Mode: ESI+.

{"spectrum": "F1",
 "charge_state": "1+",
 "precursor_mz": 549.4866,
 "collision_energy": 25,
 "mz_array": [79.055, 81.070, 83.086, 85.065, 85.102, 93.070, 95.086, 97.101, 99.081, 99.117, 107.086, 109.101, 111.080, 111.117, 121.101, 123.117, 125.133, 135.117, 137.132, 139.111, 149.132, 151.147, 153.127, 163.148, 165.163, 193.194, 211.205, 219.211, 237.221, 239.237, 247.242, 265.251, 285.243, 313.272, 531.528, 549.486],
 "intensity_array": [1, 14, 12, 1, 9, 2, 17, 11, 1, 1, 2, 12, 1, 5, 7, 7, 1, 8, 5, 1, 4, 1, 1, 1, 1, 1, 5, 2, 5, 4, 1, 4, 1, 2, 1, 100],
 "label": ["C6H7+", "C6H9+", "C6H11+", "C5H9O+", "C6H13+", "C7H9+", "C7H11+", "C7H13+", "C6H11O+", "C7H15+", "C8H11+", "C8H13+", "C7H11O+", "C8H15+", "C9H13+", "C9H15+", "C9H17+", "C10H15+", "C10H17+", "", "C11H17+", "C11H19+", "", "C12H19+", "", "", "C14H27O+", "C16H27+", "C16H29O+", "C16H31O+", "C18H31+", "", "", "", "", "precursor"]}
The ion is C35H65O4+. Class: Glycerolipids. Elutes at 1108 s.

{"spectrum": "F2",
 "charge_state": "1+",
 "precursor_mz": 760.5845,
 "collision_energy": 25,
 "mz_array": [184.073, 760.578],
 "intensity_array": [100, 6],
 "label": ["C5H15NO4P+", "precursor"]}
Ion C42H83NO8P+, likely [M+H]+ of C42H82NO8P; structure open. Class: Glycerophospholipids. Elutes at 1108 s.

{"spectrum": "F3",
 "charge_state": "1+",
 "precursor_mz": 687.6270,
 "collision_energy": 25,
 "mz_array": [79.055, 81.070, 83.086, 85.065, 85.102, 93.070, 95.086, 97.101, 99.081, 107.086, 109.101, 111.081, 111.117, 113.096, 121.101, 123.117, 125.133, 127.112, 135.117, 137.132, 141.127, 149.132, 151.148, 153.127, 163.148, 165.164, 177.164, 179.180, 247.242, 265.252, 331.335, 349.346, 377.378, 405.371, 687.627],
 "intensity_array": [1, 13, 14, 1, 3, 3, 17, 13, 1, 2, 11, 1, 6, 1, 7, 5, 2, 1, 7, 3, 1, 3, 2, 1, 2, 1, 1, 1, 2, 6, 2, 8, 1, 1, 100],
 "label": ["C6H7+", "C6H9+", "C6H11+", "", "C6H13+", "C7H9+", "C7H11+", "C7H13+", "C6H11O+", "C8H11+", "C8H13+", "C7H11O+", "C8H15+", "C7H13O+", "C9H13+", "C9H15+", "C9H17+", "", "C10H15+", "C10H17+", "C9H17O+", "C11H17+", "C11H19+", "C10H17O+", "C12H19+", "C12H21+", "", "", "C18H31+", "C18H33O+", "", "C24H45O+", "", "", "precursor"]}
The ion is C45H83O4+. Class: Glycerolipids. Elutes at 1109 s.

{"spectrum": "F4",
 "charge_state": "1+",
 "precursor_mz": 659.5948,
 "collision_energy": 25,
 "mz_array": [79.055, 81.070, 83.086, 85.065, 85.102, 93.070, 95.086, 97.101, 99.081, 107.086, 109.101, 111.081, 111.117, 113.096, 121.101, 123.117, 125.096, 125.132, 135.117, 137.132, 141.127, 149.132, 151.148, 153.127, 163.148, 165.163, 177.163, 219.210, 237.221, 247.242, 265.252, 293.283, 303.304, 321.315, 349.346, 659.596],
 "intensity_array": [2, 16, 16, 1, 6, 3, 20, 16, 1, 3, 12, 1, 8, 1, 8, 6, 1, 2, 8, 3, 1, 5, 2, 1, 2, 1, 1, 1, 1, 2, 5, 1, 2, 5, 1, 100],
 "label": ["C6H7+", "C6H9+", "C6H11+", "", "C6H13+", "C7H9+", "C7H11+", "C7H13+", "C6H11O+", "C8H11+", "C8H13+", "C7H11O+", "C8H15+", "C7H13O+", "C9H13+", "C9H15+", "", "C9H17+", "C10H15+", "C10H17+", "C9H17O+", "C11H17+", "C11H19+", "C10H17O+", "C12H19+", "C12H21+", "C13H21+", "", "", "C18H31+", "C18H33O+", "C20H37O+", "C22H39+", "C22H41O+", "C24H45O+", "precursor"]}
The ion is C43H79O4+. Class: Glycerolipids. Elutes at 1109 s.

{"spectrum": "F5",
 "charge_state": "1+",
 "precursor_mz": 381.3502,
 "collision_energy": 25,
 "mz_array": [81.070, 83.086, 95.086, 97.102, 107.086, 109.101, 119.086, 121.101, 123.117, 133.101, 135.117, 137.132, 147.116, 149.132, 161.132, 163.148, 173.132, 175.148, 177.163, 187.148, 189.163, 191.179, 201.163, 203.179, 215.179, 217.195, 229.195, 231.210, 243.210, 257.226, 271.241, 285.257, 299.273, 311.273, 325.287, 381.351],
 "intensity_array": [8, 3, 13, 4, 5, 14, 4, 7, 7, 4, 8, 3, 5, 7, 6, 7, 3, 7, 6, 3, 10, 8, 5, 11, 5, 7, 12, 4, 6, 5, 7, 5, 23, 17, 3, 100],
 "label": ["C6H9+", "C6H11+", "C7H11+", "C7H13+", "C8H11+", "C8H13+", "C9H11+", "C9H13+", "C9H15+", "C10H13+", "C10H15+", "C10H17+", "C11H15+", "C11H17+", "C12H17+", "C12H19+", "C13H17+", "C13H19+", "C13H21+", "C14H19+", "C14H21+", "C14H23+", "C15H21+", "C15H23+", "C16H23+", "C16H25+", "C17H25+", "C17H27+", "C18H27+", "C19H29+", "", "", "C22H35+ loss of C6H10", "C23H35+ loss of C5H10", "", "precursor"]}
The ion is C28H45+. Elutes at 1109 s.

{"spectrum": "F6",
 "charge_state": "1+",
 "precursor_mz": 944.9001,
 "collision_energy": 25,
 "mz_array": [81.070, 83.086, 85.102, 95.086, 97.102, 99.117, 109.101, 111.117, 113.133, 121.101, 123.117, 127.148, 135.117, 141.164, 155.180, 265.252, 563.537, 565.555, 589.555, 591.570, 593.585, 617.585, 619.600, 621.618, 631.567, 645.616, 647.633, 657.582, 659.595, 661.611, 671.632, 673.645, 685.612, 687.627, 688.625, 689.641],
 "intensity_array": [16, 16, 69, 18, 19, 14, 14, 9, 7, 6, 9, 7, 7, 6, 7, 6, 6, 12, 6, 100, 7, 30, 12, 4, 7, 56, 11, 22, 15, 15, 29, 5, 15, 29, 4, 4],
 "label": ["C6H9+", "C6H11+", "C6H13+", "C7H11+", "C7H13+", "C7H15+", "C8H13+", "C8H15+", "C8H17+", "C9H13+", "C9H15+", "C9H19+", "C10H15+", "C10H21+", "C11H23+", "C18H33O+", "", "C37H73O3+", "C39H73O3+", "C39H75O3+", "C39H77O3+", "C41H77O3+", "", "C41H81O3+", "C41H75O4+", "", "C43H83O3+", "", "", "", "C45H83O3+", "", "", "C45H83O4+", "C44H82NO4+", ""]}
The ion is C61H118NO5+. Another ion of the same compound would help confirm this. Elutes at 1110 s.

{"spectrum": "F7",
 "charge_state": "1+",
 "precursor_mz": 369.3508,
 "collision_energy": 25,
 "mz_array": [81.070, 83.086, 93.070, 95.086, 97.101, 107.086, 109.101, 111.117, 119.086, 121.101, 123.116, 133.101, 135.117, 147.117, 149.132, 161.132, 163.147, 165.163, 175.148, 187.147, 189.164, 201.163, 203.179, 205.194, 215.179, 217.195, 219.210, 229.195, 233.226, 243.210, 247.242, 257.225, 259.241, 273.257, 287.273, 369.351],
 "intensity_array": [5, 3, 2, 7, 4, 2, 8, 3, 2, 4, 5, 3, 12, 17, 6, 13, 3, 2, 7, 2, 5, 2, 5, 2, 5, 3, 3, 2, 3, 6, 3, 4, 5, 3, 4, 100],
 "label": ["C6H9+", "C6H11+", "C7H9+", "C7H11+", "C7H13+", "C8H11+", "C8H13+", "C8H15+", "C9H11+", "C9H13+", "C9H15+", "C10H13+", "C10H15+", "C11H15+", "C11H17+", "C12H17+", "C12H19+", "C12H21+", "C13H19+", "C14H19+", "C14H21+", "C15H21+", "C15H23+", "C15H25+", "C16H23+", "C16H25+", "C16H27+", "C17H25+", "C17H29+", "C18H27+", "C18H31+", "", "C19H31+", "C20H33+ loss of C7H12", "C21H35+ loss of C6H10", "precursor"]}
The ion is C27H45+. Class: Steroids and steroid derivatives. Possibly formed in the source. Elutes at 1110 s.

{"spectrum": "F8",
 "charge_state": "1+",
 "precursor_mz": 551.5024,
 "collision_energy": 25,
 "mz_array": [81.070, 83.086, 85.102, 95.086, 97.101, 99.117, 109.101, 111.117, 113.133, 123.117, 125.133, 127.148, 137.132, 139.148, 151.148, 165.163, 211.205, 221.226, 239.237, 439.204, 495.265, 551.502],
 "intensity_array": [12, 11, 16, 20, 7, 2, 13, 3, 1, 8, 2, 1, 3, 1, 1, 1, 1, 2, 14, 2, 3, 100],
 "label": ["C6H9+", "C6H11+", "C6H13+", "C7H11+", "C7H13+", "C7H15+", "C8H13+", "C8H15+", "C8H17+", "C9H15+", "C9H17+", "", "C10H17+", "", "C11H19+", "C12H21+", "", "C16H29+", "C16H31O+", "", "", "precursor"]}
The ion is C35H67O4+. Class: Glycerolipids. Elutes at 1110 s.

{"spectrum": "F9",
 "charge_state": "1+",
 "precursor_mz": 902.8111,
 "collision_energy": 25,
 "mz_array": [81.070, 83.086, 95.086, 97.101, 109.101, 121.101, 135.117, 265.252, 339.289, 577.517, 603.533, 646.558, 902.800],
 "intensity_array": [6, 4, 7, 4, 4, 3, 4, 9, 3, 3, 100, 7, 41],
 "label": ["C6H9+", "C6H11+", "C7H11+", "C7H13+", "C8H13+", "", "C10H15+", "C18H33O+", "", "", "C39H71O4+", "", ""]}
Level 3: TG 54:3 | C57H104O6 | [M+NH4]+. Elutes at 1111 s.

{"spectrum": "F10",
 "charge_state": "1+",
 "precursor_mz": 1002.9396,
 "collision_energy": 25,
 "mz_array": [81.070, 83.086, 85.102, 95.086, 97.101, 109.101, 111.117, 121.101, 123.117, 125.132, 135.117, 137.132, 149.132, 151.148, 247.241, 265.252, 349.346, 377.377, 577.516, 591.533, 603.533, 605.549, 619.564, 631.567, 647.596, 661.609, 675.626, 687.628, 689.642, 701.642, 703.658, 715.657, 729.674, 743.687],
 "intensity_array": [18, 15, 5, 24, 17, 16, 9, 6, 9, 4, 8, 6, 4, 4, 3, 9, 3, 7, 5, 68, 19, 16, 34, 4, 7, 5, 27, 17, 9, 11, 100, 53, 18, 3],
 "label": ["C6H9+", "C6H11+", "C6H13+", "C7H11+", "C7H13+", "C8H13+", "C8H15+", "C9H13+", "C9H15+", "", "C10H15+", "C10H17+", "C11H17+", "", "", "", "", "C26H49O+", "", "C38H71O4+", "", "C39H73O4+", "C40H75O4+", "C41H75O4+", "C42H79O4+", "", "", "C45H83O4+", "", "", "C46H87O4+", "", "C48H89O4+", ""]}
[M+NH4]+ of TG 61:2, C64H120O6 (rule-based lipid annotation). Only the total of carbons and double bonds is known. Elutes at 1111 s.

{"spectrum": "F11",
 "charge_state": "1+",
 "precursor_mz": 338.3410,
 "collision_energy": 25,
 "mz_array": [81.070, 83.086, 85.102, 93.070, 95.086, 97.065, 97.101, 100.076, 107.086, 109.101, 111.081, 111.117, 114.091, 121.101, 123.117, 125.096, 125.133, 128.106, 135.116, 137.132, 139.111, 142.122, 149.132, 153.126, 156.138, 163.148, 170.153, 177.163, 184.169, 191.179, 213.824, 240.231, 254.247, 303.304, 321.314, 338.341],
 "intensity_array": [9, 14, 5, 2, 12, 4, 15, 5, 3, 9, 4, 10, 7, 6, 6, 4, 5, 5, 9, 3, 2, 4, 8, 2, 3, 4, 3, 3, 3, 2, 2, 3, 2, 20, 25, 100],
 "label": ["C6H9+", "C6H11+", "C6H13+", "C7H9+", "C7H11+", "C6H9O+", "C7H13+", "C5H10NO+", "C8H11+", "C8H13+", "C7H11O+", "C8H15+", "C6H12NO+", "C9H13+", "C9H15+", "C8H13O+", "C9H17+", "C7H14NO+", "C10H15+", "C10H17+", "C9H15O+", "C8H16NO+", "C11H17+", "", "C9H18NO+", "C12H19+", "", "C13H21+", "C11H22NO+", "", "", "", "C16H32NO+ loss of C6H12", "", "C22H41O+ loss of NH3", "precursor"]}
Ion C22H44NO+, likely [M+H]+ of C22H43NO; structure open. Class: Fatty Acyls. Elutes at 1111 s.

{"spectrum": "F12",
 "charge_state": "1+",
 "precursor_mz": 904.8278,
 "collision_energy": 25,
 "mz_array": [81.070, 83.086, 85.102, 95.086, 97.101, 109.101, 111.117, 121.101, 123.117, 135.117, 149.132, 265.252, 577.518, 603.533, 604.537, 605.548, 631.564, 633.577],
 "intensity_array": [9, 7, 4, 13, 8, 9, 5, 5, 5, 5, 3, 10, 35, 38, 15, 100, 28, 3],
 "label": ["C6H9+", "C6H11+", "C6H13+", "C7H11+", "C7H13+", "C8H13+", "C8H15+", "C9H13+", "C9H15+", "C10H15+", "", "C18H33O+", "C37H69O4+", "C39H71O4+", "", "", "", ""]}
Lipid: TG 54:2 (C57H106O6, [M+NH4]+). Elutes at 1112 s.

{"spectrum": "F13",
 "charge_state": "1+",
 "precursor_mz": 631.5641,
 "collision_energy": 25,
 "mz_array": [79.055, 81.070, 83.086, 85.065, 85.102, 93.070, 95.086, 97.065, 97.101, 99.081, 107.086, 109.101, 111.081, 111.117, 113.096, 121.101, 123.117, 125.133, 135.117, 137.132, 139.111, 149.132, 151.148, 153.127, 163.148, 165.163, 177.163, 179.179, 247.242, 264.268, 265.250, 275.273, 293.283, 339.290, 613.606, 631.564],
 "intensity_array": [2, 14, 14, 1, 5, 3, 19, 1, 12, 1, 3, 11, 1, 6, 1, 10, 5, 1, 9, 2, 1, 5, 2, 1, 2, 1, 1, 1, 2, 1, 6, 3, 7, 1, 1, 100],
 "label": ["C6H7+", "C6H9+", "C6H11+", "", "C6H13+", "C7H9+", "C7H11+", "C6H9O+", "C7H13+", "C6H11O+", "C8H11+", "C8H13+", "C7H11O+", "C8H15+", "C7H13O+", "C9H13+", "C9H15+", "C9H17+", "C10H15+", "C10H17+", "C9H15O+", "C11H17+", "C11H19+", "C10H17O+", "C12H19+", "C12H21+", "C13H21+", "C13H23+", "C18H31+", "", "", "C20H35+", "", "C21H39O3+", "", "precursor"]}
The ion is C41H75O4+. Class: Glycerolipids. Elutes at 1112 s.

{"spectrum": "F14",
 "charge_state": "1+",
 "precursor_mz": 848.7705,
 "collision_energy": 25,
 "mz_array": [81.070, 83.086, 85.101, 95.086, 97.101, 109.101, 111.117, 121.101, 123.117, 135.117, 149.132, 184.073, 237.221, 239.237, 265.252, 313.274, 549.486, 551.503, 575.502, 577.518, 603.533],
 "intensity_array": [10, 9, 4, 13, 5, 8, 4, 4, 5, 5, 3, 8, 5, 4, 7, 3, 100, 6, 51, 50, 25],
 "label": ["C6H9+", "C6H11+", "C6H13+", "C7H11+", "C7H13+", "C8H13+", "", "C9H13+", "C9H15+", "C10H15+", "", "", "C16H29O+", "C16H31O+", "C18H33O+", "", "C35H65O4+", "C35H67O4+", "C37H67O4+", "C37H69O4+", "C39H71O4+"]}
Lipid: TG 50:2 (C53H98O6, [M+NH4]+). Sum composition; the individual chains are not resolved. Elutes at 1112 s.

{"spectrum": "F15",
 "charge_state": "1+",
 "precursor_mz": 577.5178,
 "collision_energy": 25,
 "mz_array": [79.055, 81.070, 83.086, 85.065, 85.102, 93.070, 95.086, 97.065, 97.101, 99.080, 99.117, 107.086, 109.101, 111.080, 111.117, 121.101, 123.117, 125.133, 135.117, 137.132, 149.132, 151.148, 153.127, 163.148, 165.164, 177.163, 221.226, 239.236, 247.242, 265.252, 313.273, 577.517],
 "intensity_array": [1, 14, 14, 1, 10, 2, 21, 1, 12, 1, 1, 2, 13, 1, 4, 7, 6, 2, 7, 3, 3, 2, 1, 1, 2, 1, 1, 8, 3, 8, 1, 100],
 "label": ["C6H7+", "C6H9+", "C6H11+", "C5H9O+", "C6H13+", "C7H9+", "C7H11+", "", "C7H13+", "", "C7H15+", "C8H11+", "C8H13+", "", "C8H15+", "C9H13+", "C9H15+", "C9H17+", "C10H15+", "C10H17+", "C11H17+", "C11H19+", "", "C12H19+", "C12H21+", "", "C16H29+", "C16H31O+", "C18H31+", "C18H33O+", "", "precursor"]}
The ion is C37H69O4+. Class: Glycerolipids. Elutes at 1113 s.

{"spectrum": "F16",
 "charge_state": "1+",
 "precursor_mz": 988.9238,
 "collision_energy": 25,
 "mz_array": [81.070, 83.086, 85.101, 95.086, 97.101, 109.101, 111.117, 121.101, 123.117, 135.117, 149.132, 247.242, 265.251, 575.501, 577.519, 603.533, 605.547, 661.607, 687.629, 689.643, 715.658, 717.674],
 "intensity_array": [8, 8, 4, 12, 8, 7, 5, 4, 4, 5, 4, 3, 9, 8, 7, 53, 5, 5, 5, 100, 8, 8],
 "label": ["C6H9+", "C6H11+", "C6H13+", "C7H11+", "C7H13+", "C8H13+", "C8H15+", "C9H13+", "C9H15+", "C10H15+", "", "", "", "", "C37H69O4+", "C39H71O4+", "", "", "C45H83O4+", "C45H85O4+", "", "C47H89O4+"]}
triacylglycerol; TG 60:2; C63H118O6; [M+NH4]+. Elutes at 1114 s.

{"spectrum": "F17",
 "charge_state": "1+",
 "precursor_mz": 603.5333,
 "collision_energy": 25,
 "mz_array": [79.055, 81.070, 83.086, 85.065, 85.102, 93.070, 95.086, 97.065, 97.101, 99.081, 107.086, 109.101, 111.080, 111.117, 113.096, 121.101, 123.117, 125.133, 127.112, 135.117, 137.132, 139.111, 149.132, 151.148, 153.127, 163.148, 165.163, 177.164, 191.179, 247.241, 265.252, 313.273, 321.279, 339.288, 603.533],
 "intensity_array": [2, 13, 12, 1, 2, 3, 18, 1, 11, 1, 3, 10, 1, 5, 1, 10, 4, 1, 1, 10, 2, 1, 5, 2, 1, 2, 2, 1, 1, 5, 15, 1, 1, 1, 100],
 "label": ["C6H7+", "C6H9+", "C6H11+", "C5H9O+", "C6H13+", "C7H9+", "C7H11+", "", "C7H13+", "", "C8H11+", "C8H13+", "C7H11O+", "C8H15+", "C7H13O+", "C9H13+", "C9H15+", "C9H17+", "", "C10H15+", "C10H17+", "C9H15O+", "C11H17+", "C11H19+", "C10H17O+", "C12H19+", "C12H21+", "C13H21+", "", "C18H31+", "C18H33O+", "", "C21H37O2+", "C21H39O3+", "precursor"]}
The ion is C39H71O4+. Class: Glycerolipids. Elutes at 1114 s.

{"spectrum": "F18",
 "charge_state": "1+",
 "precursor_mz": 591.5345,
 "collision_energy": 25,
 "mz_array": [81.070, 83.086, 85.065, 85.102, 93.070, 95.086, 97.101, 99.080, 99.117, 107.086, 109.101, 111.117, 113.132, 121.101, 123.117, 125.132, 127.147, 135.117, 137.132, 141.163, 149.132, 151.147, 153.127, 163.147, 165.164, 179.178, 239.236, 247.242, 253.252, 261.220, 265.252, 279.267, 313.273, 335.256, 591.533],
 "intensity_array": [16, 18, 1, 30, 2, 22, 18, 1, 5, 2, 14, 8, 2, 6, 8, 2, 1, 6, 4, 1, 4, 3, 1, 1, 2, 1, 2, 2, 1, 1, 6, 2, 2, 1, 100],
 "label": ["C6H9+", "C6H11+", "", "C6H13+", "C7H9+", "C7H11+", "C7H13+", "", "C7H15+", "C8H11+", "C8H13+", "C8H15+", "C8H17+", "C9H13+", "C9H15+", "C9H17+", "C9H19+", "C10H15+", "C10H17+", "", "C11H17+", "C11H19+", "", "C12H19+", "C12H21+", "", "C16H31O+", "C18H31+", "", "", "C18H33O+", "C19H35O+", "C19H37O3+", "", "precursor"]}
Ion C38H71O4+, likely [M+H-H2O]+ of C38H72O5; structure open. Class: Glycerolipids. Elutes at 1114 s.

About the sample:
Sample origin: Homo sapiens
MS platform: ABI Sciex 6600 TripleTOF
Strain: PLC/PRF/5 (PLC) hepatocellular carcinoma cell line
Material: Cultured cells
Genotype: circLARP2 knockout
Run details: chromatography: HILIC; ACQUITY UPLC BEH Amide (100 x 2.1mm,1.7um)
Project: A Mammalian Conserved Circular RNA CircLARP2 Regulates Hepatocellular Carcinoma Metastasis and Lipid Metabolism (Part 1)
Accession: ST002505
